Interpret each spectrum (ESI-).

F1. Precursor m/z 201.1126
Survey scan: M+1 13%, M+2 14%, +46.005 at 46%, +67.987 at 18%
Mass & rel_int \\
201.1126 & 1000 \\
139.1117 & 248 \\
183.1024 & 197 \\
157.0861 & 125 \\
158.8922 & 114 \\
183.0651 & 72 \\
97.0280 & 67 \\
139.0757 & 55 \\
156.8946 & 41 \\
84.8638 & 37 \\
No confident match or formula. Elutes at 15.0 min. Collision energy 25.

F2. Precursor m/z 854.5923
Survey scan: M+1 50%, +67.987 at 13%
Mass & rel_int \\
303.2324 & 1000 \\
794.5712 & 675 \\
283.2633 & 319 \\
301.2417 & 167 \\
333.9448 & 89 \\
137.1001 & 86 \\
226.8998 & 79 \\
Level 3: PC 18:0_20:4 | C46H84NO8P | [M+HCOO]-. Elutes at 14.9 min. Collision energy 25.
Peak assignments: 283.2633: C18H35O2- | 301.2417: C20H31NO-• | 303.2324: C20H31O2- | 794.5712: C45H81NO8P- (C2H4O2 lost)

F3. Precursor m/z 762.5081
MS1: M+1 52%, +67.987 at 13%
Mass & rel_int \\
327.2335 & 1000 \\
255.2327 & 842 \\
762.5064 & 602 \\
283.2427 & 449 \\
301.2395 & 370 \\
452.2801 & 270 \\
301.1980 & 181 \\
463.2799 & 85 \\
Likely formula C43H74NO8P ([M-H]-, ion C43H73NO8P-). Likely class: Glycerophospholipids. Elutes at 15.0 min. Collision energy 25.
Peak assignments: 255.2327: C16H31O2- | 283.2427: C21H31- | 327.2335: C22H31O2- | 452.2801: C28H38NO4- | 762.5064: C43H73NO8P- (precursor)

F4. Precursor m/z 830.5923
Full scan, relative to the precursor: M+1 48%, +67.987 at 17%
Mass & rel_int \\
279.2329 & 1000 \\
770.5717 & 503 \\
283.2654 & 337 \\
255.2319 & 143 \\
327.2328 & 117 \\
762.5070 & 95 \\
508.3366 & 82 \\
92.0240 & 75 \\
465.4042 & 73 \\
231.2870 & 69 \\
Head-group and chain ions give phosphatidylcholine: PC 18:0_18:2, C44H84NO8P, [M+HCOO]-. Elutes at 14.9 min. Collision energy 25.
Peak assignments: 255.2319: C16H31O2- | 279.2329: C18H31O2- | 327.2328: C22H31O2- | 770.5717: C43H81NO8P- (C2H4O2 lost)

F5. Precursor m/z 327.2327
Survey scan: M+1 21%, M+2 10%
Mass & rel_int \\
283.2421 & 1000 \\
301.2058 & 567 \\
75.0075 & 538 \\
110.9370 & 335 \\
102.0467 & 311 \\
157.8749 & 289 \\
Unknown. Elutes at 15.0 min. Collision energy 25.

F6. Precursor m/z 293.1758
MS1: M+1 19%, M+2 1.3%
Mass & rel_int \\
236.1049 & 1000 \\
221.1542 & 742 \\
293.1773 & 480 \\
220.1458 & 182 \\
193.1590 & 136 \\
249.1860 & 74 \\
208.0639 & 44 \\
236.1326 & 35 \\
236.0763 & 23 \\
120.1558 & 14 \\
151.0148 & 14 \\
Likely formula C17H26O4 ([M-H]-, ion C17H25O4-). Elutes at 14.9 min. Collision energy 25.
Candidates for C17H26O4 [M-H]-, with the chance of each: CC(C)(C)C1=CC(O)(CCC(=O)O)C=C(C(C)(C)C)C1=O: 0.36 | CCOC(=O)C1=CC(O)(C(C)(C)C)C(=O)C(C(C)(C)C)=C1: 0.04 | (3,5-ditert-butyl-4-hydroxyphenyl) 3-hydroxypropanoate, CC(C)(C)c1cc(OC(=O)CCO)cc(C(C)(C)C)c1O: 0.04 | other: 0.56
Peak assignments: 193.1590: C13H21O- (C4H4O3 lost) | 220.1458: C14H20O2-• | 221.1542: C14H21O2- (C3H4O2 lost) | 236.1049: C13H16O4-• | 249.1860: C16H25O2- (CO2 lost) | 293.1773: C17H25O4- (precursor)

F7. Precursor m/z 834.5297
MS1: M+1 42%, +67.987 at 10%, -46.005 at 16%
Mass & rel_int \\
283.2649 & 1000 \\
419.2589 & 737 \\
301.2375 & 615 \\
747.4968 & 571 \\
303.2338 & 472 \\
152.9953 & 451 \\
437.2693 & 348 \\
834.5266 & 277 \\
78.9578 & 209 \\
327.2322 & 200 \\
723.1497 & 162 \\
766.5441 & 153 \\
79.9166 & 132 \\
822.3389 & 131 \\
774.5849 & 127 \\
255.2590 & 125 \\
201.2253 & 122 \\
PS 18:0_22:6, C46H78NO10P, [M-H]-; phosphatidylserine by its class-specific fragments. Elutes at 14.9 min. Collision energy 25.
Peak assignments: 152.9953: C3H6O5P- | 283.2649: C18H35O2- | 301.2375: C17H33O4- | 327.2322: C22H31O2- | 419.2589: C28H35O3- | 437.2693: C28H37O4- | 747.4968: C43H72O8P- (C3H5NO2 lost) | 834.5266: C46H77NO10P- (precursor)

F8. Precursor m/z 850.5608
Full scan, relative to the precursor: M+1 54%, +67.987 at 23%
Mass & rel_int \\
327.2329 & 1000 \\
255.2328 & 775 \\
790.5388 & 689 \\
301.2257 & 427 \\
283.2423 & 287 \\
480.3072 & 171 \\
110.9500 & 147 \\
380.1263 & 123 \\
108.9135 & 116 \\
phosphatidylcholine; PC 16:0_22:6; C46H80NO8P; [M+HCOO]-. Elutes at 14.9 min. Collision energy 25.
Peak assignments: 255.2328: C16H31O2- | 283.2423: C21H31- | 327.2329: C22H31O2- | 380.1263: C18H23NO6P- | 790.5388: C45H77NO8P- (C2H4O2 lost)

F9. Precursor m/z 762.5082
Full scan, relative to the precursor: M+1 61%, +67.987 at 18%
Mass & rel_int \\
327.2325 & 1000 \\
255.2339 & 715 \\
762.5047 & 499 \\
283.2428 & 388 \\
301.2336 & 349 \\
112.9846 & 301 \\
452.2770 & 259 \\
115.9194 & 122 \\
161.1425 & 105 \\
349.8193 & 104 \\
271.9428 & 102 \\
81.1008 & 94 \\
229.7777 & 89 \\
Likely formula C43H74NO8P ([M-H]-, ion C43H73NO8P-). Likely class: Glycerophospholipids. Elutes at 14.8 min. Collision energy 25.
Peak assignments: 283.2428: C21H31- | 327.2325: C22H31O2- | 452.2770: C21H43NO7P- | 762.5047: C43H73NO8P- (precursor)

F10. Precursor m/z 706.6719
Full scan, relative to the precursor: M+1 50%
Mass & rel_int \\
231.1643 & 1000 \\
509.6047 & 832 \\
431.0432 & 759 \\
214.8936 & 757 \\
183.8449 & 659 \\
No annotation. Elutes at 15.1 min. Collision energy 25.

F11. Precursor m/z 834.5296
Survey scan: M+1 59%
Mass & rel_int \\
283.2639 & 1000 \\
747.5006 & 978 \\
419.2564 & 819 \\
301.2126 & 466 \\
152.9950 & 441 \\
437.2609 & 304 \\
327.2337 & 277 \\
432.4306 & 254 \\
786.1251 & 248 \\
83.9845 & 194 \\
Lipid: PS 18:0_22:6 (C46H78NO10P, [M-H]-). Elutes at 15.1 min. Collision energy 25.
Peak assignments: 83.9845: C3O3-• | 152.9950: C3H6O5P- | 283.2639: C18H35O2- | 419.2564: C21H40O6P-

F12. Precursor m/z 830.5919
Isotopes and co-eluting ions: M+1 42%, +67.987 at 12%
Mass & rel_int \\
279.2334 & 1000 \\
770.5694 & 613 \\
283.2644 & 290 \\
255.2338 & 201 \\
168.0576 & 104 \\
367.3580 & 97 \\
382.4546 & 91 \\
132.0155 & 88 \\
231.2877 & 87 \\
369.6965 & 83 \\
Lipid: PC 18:0_18:2 (C44H84NO8P, [M+HCOO]-). Elutes at 15.0 min. Collision energy 25.
Peak assignments: 279.2334: C18H31O2- | 283.2644: C18H35O2- | 367.3580: C24H47O2- | 770.5694: C43H81NO8P- (C2H4O2 lost)

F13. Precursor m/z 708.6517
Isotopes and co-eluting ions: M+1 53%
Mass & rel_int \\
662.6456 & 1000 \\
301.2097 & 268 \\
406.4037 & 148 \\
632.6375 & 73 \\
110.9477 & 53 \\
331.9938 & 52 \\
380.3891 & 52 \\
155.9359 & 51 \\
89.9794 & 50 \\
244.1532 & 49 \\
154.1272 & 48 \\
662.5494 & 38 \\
Ion formula C44H86NO5-; adduct and structure open. Likely class: Sphingolipids. Elutes at 15.0 min. Collision energy 25.
Peak assignments: 380.3891: C25H50NO- | 662.6456: C43H84NO3- (CH2O2 lost)

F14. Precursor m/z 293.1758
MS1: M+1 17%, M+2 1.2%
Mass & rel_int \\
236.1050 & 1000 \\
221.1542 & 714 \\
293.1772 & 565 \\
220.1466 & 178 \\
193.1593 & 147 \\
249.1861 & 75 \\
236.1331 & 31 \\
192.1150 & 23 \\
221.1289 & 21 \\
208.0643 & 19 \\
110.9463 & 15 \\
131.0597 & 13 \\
Ion formula C17H25O4-; adduct and structure open. Elutes at 15.0 min. Collision energy 25.
Peak assignments: 193.1593: C13H21O- (C4H4O3 lost) | 220.1466: C14H20O2-• | 221.1542: C14H21O2- (C3H4O2 lost) | 236.1050: C13H16O4-• | 249.1861: C16H25O2- (CO2 lost) | 293.1772: C17H25O4- (precursor)

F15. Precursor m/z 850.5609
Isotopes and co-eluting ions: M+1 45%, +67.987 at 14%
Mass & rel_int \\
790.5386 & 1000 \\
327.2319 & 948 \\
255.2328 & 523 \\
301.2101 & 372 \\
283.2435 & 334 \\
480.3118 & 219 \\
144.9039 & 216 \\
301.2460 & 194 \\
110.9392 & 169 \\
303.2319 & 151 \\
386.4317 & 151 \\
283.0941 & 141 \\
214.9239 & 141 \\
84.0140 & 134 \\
Level 3: PC 16:0_22:6 | C46H80NO8P | [M+HCOO]-. Elutes at 15.0 min. Collision energy 25.
Peak assignments: 214.9239: C2O10P- | 255.2328: C16H31O2- | 283.0941: C10H20O7P- | 283.2435: C21H31- | 303.2319: C20H31O2- | 327.2319: C22H31O2- | 480.3118: C30H42NO4- | 790.5386: C45H77NO8P- (C2H4O2 lost)

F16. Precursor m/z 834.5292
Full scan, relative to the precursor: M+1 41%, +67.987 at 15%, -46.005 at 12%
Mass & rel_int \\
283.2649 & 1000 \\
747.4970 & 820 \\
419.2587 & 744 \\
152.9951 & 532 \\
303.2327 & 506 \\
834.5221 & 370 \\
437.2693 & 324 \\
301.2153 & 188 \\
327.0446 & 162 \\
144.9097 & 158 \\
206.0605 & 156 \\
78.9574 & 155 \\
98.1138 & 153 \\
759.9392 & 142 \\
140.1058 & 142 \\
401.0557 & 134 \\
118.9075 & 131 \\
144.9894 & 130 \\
Ion formula C46H77NO10P-; adduct and structure open. Likely class: Glycerophospholipids. Elutes at 14.8 min. Collision energy 25.
Peak assignments: 152.9951: C3H6O5P- | 206.0605: C14H8NO- | 283.2649: C18H35O2- | 303.2327: C20H31O2- | 419.2587: C28H35O3- | 437.2693: C28H37O4- | 747.4970: C43H72O8P- (C3H5NO2 lost) | 834.5221: C46H77NO10P- (precursor)

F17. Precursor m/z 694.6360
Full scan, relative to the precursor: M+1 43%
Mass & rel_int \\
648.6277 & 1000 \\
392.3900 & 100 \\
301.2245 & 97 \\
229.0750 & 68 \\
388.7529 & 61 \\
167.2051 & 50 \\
Ion formula C43H84NO5-; adduct and structure open. Likely class: Sphingolipids. Elutes at 14.9 min. Collision energy 25.
Peak assignments: 392.3900: C26H50NO- | 648.6277: C42H82NO3- (CH2O2 lost)

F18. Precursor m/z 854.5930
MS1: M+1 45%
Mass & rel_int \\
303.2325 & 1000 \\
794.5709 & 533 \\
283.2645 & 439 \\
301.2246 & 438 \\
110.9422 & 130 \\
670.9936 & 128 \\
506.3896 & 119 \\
[M+HCOO]- of PC 18:0_20:4, C46H84NO8P (rule-based lipid annotation). Elutes at 15.1 min. Collision energy 25.
Peak assignments: 283.2645: C18H35O2- | 303.2325: C20H31O2- | 506.3896: C31H55O3P-• | 794.5709: C45H81NO8P- (C2H4O2 lost)

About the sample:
Sample origin: Mus musculus
Acquired on: Thermo Q Exactive Plus Orbitrap
Preparation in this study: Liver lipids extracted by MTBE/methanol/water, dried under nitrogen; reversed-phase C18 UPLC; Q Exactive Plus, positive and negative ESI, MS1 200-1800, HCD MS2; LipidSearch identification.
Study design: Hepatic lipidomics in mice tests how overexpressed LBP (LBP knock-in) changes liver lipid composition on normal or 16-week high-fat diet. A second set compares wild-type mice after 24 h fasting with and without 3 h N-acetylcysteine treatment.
Time: 3 h NAC
Treatment: 24 h fasting then N-acetylcysteine
Material: liver
Genotype: wild type
Method: negative mode, reversed phase C18
Data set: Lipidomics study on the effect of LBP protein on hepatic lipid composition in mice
